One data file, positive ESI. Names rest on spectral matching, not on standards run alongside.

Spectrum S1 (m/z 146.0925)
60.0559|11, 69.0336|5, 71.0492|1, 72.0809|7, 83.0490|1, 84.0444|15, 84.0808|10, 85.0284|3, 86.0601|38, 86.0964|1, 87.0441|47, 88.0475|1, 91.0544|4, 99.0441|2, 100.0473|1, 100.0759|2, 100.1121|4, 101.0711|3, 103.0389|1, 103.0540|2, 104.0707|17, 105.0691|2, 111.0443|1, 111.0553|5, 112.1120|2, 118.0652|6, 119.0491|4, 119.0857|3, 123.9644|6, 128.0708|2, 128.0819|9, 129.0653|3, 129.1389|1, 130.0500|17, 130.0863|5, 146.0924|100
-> Likely formula C5H11N3O2 ([M+H]+, ion C5H12N3O2+). Retention 21 s.
Structure candidates for C5H11N3O2 [M+H]+, most likely first: 4-guanidinobutanoic acid, NC(N)=NCCCC(=O)O 0.17; 4-(hydrazinylmethylideneamino)butanoic acid, NN=CNCCCC(=O)O 0.14; none of these 0.69
Annotated peaks: 69.0336 C4H5O+ loss of CH7N3O; 72.0809 C4H10N+ loss of CH2N2O2; 84.0444 C4H6NO+ loss of CH6N2O; 85.0284 C4H5O2+ loss of CH7N3; 86.0601 C4H8NO+ loss of CH4N2O; 87.0441 C4H7O2+ loss of CH5N3; 101.0711 C4H9N2O+ loss of CH3NO; 104.0707 C4H10NO2+ loss of CH2N2; 111.0553 C5H7N2O+ loss of H2O + NH3; 128.0819 C5H10N3O+ loss of H2O; 129.0653 C5H9N2O2+ loss of NH3; 146.0924 C5H12N3O2+ precursor

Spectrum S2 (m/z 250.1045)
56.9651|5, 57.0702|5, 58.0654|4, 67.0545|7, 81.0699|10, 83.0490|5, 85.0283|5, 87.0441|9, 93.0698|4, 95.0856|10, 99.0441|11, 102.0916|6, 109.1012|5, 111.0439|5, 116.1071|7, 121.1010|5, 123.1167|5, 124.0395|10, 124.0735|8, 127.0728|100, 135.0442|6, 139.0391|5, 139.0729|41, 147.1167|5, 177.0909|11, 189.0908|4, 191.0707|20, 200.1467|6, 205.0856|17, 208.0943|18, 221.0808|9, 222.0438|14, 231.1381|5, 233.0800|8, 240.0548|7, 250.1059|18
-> Formula only (level 4): ion C11H15F3NO2+; adduct uncertain. Retention 30 s.
Annotated peaks: 57.0702 C4H9+; 58.0654 C3H8N+; 67.0545 C5H7+; 81.0699 C6H9+; 83.0490 C5H7O+; 85.0283 C4H5O2+; 87.0441 C4H7O2+; 93.0698 C7H9+; 95.0856 C7H11+; 99.0441 C5H7O2+; 102.0916 C5H12NO+; 109.1012 C8H13+; 111.0439 C6H7O2+; 116.1071 C6H14NO+; 124.0395 C6H6NO2+; 127.0728 C5H10F3+; 135.0442 C8H7O2+; 139.0729 C6H10F3+; 208.0943 C9H13F3NO+ loss of C2H2O; 250.1059 C11H15F3NO2+ precursor

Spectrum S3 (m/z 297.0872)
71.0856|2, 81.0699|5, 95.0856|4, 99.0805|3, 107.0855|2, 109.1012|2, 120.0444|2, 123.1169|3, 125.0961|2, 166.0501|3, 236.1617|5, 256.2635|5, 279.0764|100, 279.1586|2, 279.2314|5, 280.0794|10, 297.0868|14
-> Likely formula C16H12N2O4 ([M+H]+, ion C16H13N2O4+). Retention 214 s.
Structure candidates for C16H12N2O4 [M+H]+, most likely first: 3-hydroxy-3-(3-hydroxy-2-oxo-1H-indol-3-yl)-1H-indol-2-one, O=C1Nc2ccccc2C1(O)C1(O)C(=O)Nc2ccccc21 0.12; none of these 0.88
Annotated peaks: 279.0764 C16H11N2O3+ loss of H2O; 297.0868 C16H13N2O4+ precursor

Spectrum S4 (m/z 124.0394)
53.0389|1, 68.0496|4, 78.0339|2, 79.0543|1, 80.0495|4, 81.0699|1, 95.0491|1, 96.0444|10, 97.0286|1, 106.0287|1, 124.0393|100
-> Tentative: nicotinic acid (C6H5NO2, [M+H]+), c1ccncc1C(=O)O, or a close isomer. Could also be Isonicotinic acid (O=C(O)c1ccncc1). Retention 227 s.
Annotated peaks: 53.0389 C4H5+ loss of C2HNO2; 68.0496 C4H6N+ loss of C2O2; 78.0339 C5H4N+ loss of CH2O2; 80.0495 C5H6N+ loss of CO2; 96.0444 C5H6NO+ loss of CO; 124.0393 C6H6NO2+ precursor

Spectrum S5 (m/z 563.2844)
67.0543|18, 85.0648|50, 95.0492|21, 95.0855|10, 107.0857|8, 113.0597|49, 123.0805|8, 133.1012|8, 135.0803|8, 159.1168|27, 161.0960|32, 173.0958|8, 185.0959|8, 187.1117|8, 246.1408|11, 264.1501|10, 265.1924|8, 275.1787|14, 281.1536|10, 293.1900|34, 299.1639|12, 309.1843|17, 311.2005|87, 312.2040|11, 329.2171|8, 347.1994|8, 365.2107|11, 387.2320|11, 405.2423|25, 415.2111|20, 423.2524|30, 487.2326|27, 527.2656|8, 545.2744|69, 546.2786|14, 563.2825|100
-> Best ion formula, uncertain: C30H43O10+. Retention 239 s.
Annotated peaks: 67.0543 C5H7+; 85.0648 C5H9O+; 95.0492 C6H7O+; 95.0855 C7H11+; 107.0857 C8H11+; 113.0597 C6H9O2+; 123.0805 C8H11O+; 135.0803 C9H11O+; 159.1168 C12H15+; 161.0960 C11H13O+; 173.0958 C12H13O+; 185.0959 C13H13O+; 187.1117 C13H15O+; 246.1408 C19H18+•; 264.1501 C19H20O+•; 275.1787 C21H23+; 281.1536 C19H21O2+; 293.1900 C21H25O+; 299.1639 C19H23O3+; 309.1843 C21H25O2+; 311.2005 C21H27O2+; 365.2107 C24H29O3+; 387.2320 C27H31O2+; 405.2423 C27H33O3+; 415.2111 C24H31O6+; 423.2524 C27H35O4+; 487.2326 C27H35O8+ loss of C3H8O2; 527.2656 C30H39O8+ loss of 2 H2O; 545.2744 C30H41O9+ loss of H2O; 563.2825 C30H43O10+ precursor

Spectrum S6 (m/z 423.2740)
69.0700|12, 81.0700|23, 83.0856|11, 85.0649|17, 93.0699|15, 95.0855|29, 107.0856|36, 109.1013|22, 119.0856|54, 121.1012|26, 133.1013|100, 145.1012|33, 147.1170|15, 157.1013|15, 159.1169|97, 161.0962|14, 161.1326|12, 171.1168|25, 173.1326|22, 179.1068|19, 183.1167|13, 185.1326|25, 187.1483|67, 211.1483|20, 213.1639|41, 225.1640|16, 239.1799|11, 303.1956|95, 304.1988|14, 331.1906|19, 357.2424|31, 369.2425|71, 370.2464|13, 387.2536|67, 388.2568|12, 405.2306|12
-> Ion formula C24H39O6+; adduct and structure open. Retention 249 s.
Annotated peaks: 69.0700 C5H9+; 81.0700 C6H9+; 83.0856 C6H11+; 85.0649 C5H9O+; 93.0699 C7H9+; 95.0855 C7H11+; 107.0856 C8H11+; 109.1013 C8H13+; 119.0856 C9H11+; 145.1012 C11H13+; 147.1170 C11H15+; 157.1013 C12H13+; 159.1169 C12H15+; 161.0962 C11H13O+; 161.1326 C12H17+; 171.1168 C13H15+; 173.1326 C13H17+; 179.1068 C11H15O2+; 183.1167 C14H15+; 185.1326 C14H17+; 187.1483 C14H19+; 211.1483 C16H19+; 213.1639 C16H21+; 225.1640 C17H21+; 303.1956 C19H27O3+; 357.2424 C23H33O3+ loss of CH6O3; 369.2425 C24H33O3+ loss of 3 H2O; 387.2536 C24H35O4+ loss of 2 H2O

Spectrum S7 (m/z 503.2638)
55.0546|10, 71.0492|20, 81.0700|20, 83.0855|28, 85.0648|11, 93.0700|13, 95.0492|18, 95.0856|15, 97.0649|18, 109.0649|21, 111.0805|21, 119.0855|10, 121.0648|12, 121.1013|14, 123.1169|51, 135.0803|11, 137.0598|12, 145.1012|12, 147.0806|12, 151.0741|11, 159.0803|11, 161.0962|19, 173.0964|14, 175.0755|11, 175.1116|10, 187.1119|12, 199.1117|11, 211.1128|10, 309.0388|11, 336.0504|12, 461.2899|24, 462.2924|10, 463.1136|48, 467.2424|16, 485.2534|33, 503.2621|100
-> Ion formula C28H39O8+; adduct and structure open. Retention 253 s.
Annotated peaks: 55.0546 C4H7+; 71.0492 C4H7O+; 81.0700 C6H9+; 83.0855 C6H11+; 85.0648 C5H9O+; 93.0700 C7H9+; 95.0492 C6H7O+; 95.0856 C7H11+; 97.0649 C6H9O+; 109.0649 C7H9O+; 111.0805 C7H11O+; 119.0855 C9H11+; 121.0648 C8H9O+; 135.0803 C9H11O+; 137.0598 C8H9O2+; 145.1012 C11H13+; 147.0806 C10H11O+; 159.0803 C11H11O+; 161.0962 C11H13O+; 173.0964 C12H13O+; 175.0755 C11H11O2+; 175.1116 C12H15O+; 187.1119 C13H15O+; 199.1117 C14H15O+; 211.1128 C15H15O+; 467.2424 C28H35O6+ loss of 2 H2O; 485.2534 C28H37O7+ loss of H2O; 503.2621 C28H39O8+ precursor

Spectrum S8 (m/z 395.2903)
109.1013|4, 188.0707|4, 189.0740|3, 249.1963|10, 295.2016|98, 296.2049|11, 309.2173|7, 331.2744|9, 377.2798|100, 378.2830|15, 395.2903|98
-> Likely formula C22H38N2O4 ([M+H]+, ion C22H39N2O4+). Retention 262 s.
Annotated peaks: 249.1963 C15H25N2O+; 295.2016 C16H27N2O3+; 309.2173 C17H29N2O3+ loss of C5H10O; 331.2744 C21H35N2O+ loss of CH2O2 + H2O; 377.2798 C22H37N2O3+ loss of H2O; 395.2903 C22H39N2O4+ precursor

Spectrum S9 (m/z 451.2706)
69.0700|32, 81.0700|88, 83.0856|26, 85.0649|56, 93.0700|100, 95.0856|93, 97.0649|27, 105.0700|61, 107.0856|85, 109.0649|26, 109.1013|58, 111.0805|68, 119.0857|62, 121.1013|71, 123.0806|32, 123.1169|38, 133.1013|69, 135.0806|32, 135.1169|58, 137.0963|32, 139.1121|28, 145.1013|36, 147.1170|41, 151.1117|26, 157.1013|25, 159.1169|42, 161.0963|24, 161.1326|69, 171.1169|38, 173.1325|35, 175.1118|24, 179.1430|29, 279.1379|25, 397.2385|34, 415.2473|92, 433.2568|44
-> Likely formula C25H38O7 ([M+H]+, ion C25H39O7+). Retention 269 s.
Annotated peaks: 69.0700 C5H9+; 81.0700 C6H9+; 83.0856 C6H11+; 85.0649 C5H9O+; 93.0700 C7H9+; 95.0856 C7H11+; 97.0649 C6H9O+; 105.0700 C8H9+; 107.0856 C8H11+; 109.0649 C7H9O+; 109.1013 C8H13+; 111.0805 C7H11O+; 119.0857 C9H11+; 123.0806 C8H11O+; 135.0806 C9H11O+; 135.1169 C10H15+; 137.0963 C9H13O+; 139.1121 C9H15O+; 145.1013 C11H13+; 147.1170 C11H15+; 151.1117 C10H15O+; 157.1013 C12H13+; 159.1169 C12H15+; 161.0963 C11H13O+; 161.1326 C12H17+; 171.1169 C13H15+; 173.1325 C13H17+; 175.1118 C12H15O+; 179.1430 C12H19O+; 397.2385 C25H33O4+ loss of 3 H2O; 415.2473 C25H35O5+ loss of 2 H2O

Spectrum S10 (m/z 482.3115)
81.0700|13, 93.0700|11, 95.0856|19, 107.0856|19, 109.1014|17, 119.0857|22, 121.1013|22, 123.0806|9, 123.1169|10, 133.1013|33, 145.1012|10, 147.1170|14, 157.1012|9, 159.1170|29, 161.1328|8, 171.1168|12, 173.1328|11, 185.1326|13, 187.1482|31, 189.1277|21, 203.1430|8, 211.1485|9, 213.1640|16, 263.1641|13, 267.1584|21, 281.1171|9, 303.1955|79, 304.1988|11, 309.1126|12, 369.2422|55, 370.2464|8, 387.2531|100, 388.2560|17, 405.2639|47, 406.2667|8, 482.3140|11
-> Likely formula C26H40O7 ([M+NH4]+, ion C26H44NO7+). Retention 295 s.
Annotated peaks: 81.0700 C6H9+; 93.0700 C7H9+; 95.0856 C7H11+; 107.0856 C8H11+; 109.1014 C8H13+; 119.0857 C9H11+; 123.0806 C8H11O+; 145.1012 C11H13+; 147.1170 C11H15+; 157.1012 C12H13+; 159.1170 C12H15+; 161.1328 C12H17+; 171.1168 C13H15+; 173.1328 C13H17+; 185.1326 C14H17+; 187.1482 C14H19+; 189.1277 C13H17O+; 203.1430 C14H19O+; 211.1485 C16H19+; 213.1640 C16H21+; 263.1641 C16H23O3+; 267.1584 C15H23O4+; 303.1955 C19H27O3+; 369.2422 C24H33O3+; 387.2531 C24H35O4+ loss of C2H9NO3; 405.2639 C24H37O5+ loss of C2H7NO2; 482.3140 C26H44NO7+ precursor

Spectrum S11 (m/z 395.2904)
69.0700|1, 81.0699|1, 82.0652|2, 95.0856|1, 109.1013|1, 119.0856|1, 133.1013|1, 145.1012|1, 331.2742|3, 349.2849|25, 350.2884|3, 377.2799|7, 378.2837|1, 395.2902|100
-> Likely formula C22H38N2O4 ([M+H]+, ion C22H39N2O4+). Retention 298 s.
Annotated peaks: 82.0652 C5H8N+; 109.1013 C8H13+; 331.2742 C21H35N2O+ loss of CH2O2 + H2O; 349.2849 C21H37N2O2+ loss of CH2O2; 377.2799 C22H37N2O3+ loss of H2O; 395.2902 C22H39N2O4+ precursor

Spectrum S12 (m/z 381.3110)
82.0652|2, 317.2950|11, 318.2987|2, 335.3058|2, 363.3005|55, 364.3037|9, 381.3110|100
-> Ion formula C22H41N2O3+; adduct and structure open. Retention 305 s.
Annotated peaks: 317.2950 C21H37N2+ loss of CH2O2 + H2O; 335.3058 C21H39N2O+ loss of CH2O2; 363.3005 C22H39N2O2+ loss of H2O; 381.3110 C22H41N2O3+ precursor

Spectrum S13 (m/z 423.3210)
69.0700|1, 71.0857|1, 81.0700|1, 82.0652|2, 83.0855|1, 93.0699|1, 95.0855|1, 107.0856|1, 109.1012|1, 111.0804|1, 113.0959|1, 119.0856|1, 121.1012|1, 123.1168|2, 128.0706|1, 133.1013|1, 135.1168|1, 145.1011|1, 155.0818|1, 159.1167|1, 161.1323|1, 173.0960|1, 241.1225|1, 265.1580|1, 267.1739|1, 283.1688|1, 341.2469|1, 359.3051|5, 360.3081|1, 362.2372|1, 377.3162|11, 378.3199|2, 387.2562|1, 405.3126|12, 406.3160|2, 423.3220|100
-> Likely formula C24H42N2O4 ([M+H]+, ion C24H43N2O4+). Retention 309 s.
Annotated peaks: 69.0700 C5H9+; 71.0857 C5H11+; 81.0700 C6H9+; 82.0652 C5H8N+; 83.0855 C6H11+; 93.0699 C7H9+; 95.0855 C7H11+; 107.0856 C8H11+; 109.1012 C8H13+; 111.0804 C7H11O+; 113.0959 C7H13O+; 119.0856 C9H11+; 128.0706 C6H10NO2+; 135.1168 C10H15+; 145.1011 C11H13+; 155.0818 C7H11N2O2+; 159.1167 C12H15+; 161.1323 C12H17+; 173.0960 C12H13O+; 341.2469 C23H33O2+ loss of CH10N2O2; 359.3051 C23H39N2O+ loss of CH2O2 + H2O; 377.3162 C23H41N2O2+ loss of CH2O2; 405.3126 C24H41N2O3+ loss of H2O; 423.3220 C24H43N2O4+ precursor

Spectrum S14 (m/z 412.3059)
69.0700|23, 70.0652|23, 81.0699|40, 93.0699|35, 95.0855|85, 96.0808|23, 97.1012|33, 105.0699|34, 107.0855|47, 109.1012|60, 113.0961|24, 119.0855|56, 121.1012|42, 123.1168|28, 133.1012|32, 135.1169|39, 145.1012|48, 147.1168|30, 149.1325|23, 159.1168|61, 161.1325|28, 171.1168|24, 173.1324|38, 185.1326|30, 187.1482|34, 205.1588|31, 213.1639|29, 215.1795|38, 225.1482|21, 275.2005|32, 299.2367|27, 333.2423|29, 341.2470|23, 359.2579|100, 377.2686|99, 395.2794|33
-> Ion formula C23H42NO5+; adduct and structure open. Retention 309 s.
Annotated peaks: 69.0700 C5H9+; 81.0699 C6H9+; 93.0699 C7H9+; 95.0855 C7H11+; 97.1012 C7H13+; 105.0699 C8H9+; 107.0855 C8H11+; 109.1012 C8H13+; 113.0961 C7H13O+; 119.0855 C9H11+; 135.1169 C10H15+; 145.1012 C11H13+; 147.1168 C11H15+; 149.1325 C11H17+; 159.1168 C12H15+; 161.1325 C12H17+; 171.1168 C13H15+; 173.1324 C13H17+; 185.1326 C14H17+; 187.1482 C14H19+; 205.1588 C14H21O+; 213.1639 C16H21+; 215.1795 C16H23+; 225.1482 C13H21O3+; 299.2367 C21H31O+; 333.2423 C21H33O3+ loss of C2H9NO2; 341.2470 C23H33O2+ loss of H9NO3; 359.2579 C23H35O3+ loss of 2 H2O + NH3; 377.2686 C23H37O4+ loss of H2O + NH3; 395.2794 C23H39O5+ loss of NH3

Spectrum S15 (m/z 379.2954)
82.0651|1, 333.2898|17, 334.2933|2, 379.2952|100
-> Ion formula C22H39N2O3+; adduct and structure open. Retention 312 s.
Annotated peaks: 82.0651 C5H8N+; 333.2898 C21H37N2O+ loss of CH2O2; 379.2952 C22H39N2O3+ precursor

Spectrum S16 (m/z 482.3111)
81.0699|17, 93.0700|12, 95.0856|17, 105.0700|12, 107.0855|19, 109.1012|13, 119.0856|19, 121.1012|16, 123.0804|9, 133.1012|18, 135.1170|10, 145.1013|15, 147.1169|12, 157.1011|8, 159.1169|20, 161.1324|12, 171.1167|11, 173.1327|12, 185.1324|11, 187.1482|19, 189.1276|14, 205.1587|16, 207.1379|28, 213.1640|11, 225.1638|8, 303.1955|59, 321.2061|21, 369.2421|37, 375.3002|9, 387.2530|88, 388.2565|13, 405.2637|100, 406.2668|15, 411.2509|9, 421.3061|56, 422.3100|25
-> Likely formula C26H40O7 ([M+NH4]+, ion C26H44NO7+). Retention 318 s.
Annotated peaks: 81.0699 C6H9+; 93.0700 C7H9+; 95.0856 C7H11+; 105.0700 C8H9+; 107.0855 C8H11+; 109.1012 C8H13+; 119.0856 C9H11+; 123.0804 C8H11O+; 135.1170 C10H15+; 145.1013 C11H13+; 147.1169 C11H15+; 157.1011 C12H13+; 159.1169 C12H15+; 161.1324 C12H17+; 171.1167 C13H15+; 173.1327 C13H17+; 185.1324 C14H17+; 187.1482 C14H19+; 189.1276 C13H17O+; 205.1587 C14H21O+; 207.1379 C13H19O2+; 213.1640 C16H21+; 225.1638 C17H21+; 303.1955 C19H27O3+; 321.2061 C19H29O4+; 369.2421 C24H33O3+; 387.2530 C24H35O4+ loss of C2H9NO3; 405.2637 C24H37O5+ loss of C2H7NO2

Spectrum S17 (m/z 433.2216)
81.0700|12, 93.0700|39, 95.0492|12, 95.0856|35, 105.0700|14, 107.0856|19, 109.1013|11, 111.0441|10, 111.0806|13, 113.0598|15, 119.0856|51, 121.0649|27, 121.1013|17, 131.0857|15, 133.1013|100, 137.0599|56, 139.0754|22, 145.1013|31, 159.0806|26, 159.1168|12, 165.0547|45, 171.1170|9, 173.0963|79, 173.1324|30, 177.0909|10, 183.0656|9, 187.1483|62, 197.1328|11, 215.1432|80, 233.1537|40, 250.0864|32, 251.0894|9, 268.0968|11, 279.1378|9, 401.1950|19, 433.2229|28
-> Likely formula C24H32O7 ([M+H]+, ion C24H33O7+). Another ion of the same compound would help confirm this. Retention 321 s.
Annotated peaks: 81.0700 C6H9+; 93.0700 C7H9+; 95.0492 C6H7O+; 95.0856 C7H11+; 105.0700 C8H9+; 107.0856 C8H11+; 109.1013 C8H13+; 111.0441 C6H7O2+; 111.0806 C7H11O+; 113.0598 C6H9O2+; 119.0856 C9H11+; 121.0649 C8H9O+; 131.0857 C10H11+; 137.0599 C8H9O2+; 139.0754 C8H11O2+; 145.1013 C11H13+; 159.0806 C11H11O+; 159.1168 C12H15+; 165.0547 C9H9O3+; 171.1170 C13H15+; 173.0963 C12H13O+; 173.1324 C13H17+; 177.0909 C11H13O2+; 183.0656 C9H11O4+; 187.1483 C14H19+; 197.1328 C15H17+; 215.1432 C15H19O+; 233.1537 C15H21O2+; 401.1950 C23H29O6+ loss of CH4O; 433.2229 C24H33O7+ precursor

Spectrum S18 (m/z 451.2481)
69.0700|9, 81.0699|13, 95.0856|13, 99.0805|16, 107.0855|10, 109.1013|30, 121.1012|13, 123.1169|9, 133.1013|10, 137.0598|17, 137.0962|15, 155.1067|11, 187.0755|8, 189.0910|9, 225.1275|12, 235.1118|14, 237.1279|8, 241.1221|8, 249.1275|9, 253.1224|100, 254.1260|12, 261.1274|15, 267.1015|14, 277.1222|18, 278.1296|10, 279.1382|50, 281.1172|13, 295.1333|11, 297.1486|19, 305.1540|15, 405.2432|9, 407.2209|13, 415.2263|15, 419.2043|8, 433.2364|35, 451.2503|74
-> Ion formula C28H35O5+; adduct and structure open. Retention 323 s.
Annotated peaks: 69.0700 C5H9+; 81.0699 C6H9+; 95.0856 C7H11+; 99.0805 C6H11O+; 107.0855 C8H11+; 109.1013 C8H13+; 137.0598 C8H9O2+; 137.0962 C9H13O+; 155.1067 C9H15O2+; 187.0755 C12H11O2+; 189.0910 C12H13O2+; 225.1275 C16H17O+; 235.1118 C17H15O+; 237.1279 C17H17O+; 241.1221 C16H17O2+; 249.1275 C18H17O+; 253.1224 C17H17O2+; 261.1274 C19H17O+; 267.1015 C17H15O3+; 277.1222 C19H17O2+; 278.1296 C19H18O2+•; 279.1382 C19H19O2+; 281.1172 C18H17O3+; 295.1333 C19H19O3+; 297.1486 C19H21O3+; 305.1540 C21H21O2+; 405.2432 C27H33O3+ loss of CH2O2; 407.2209 C26H31O4+ loss of C2H4O; 415.2263 C28H31O3+ loss of 2 H2O; 433.2364 C28H33O4+ loss of H2O; 451.2503 C28H35O5+ precursor

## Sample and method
Source: Alternaria
MS platform: Q Exactive
Study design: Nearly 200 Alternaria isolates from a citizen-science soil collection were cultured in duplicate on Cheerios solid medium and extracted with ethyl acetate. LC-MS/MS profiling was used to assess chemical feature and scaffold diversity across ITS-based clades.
Material: fungal culture extract
Time: 3 weeks
Method: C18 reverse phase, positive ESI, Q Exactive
Extract: ethyl acetate
Data set: Chemical and Genetic Fungal Diversity
Tags: LCMS, ALTERNARIA
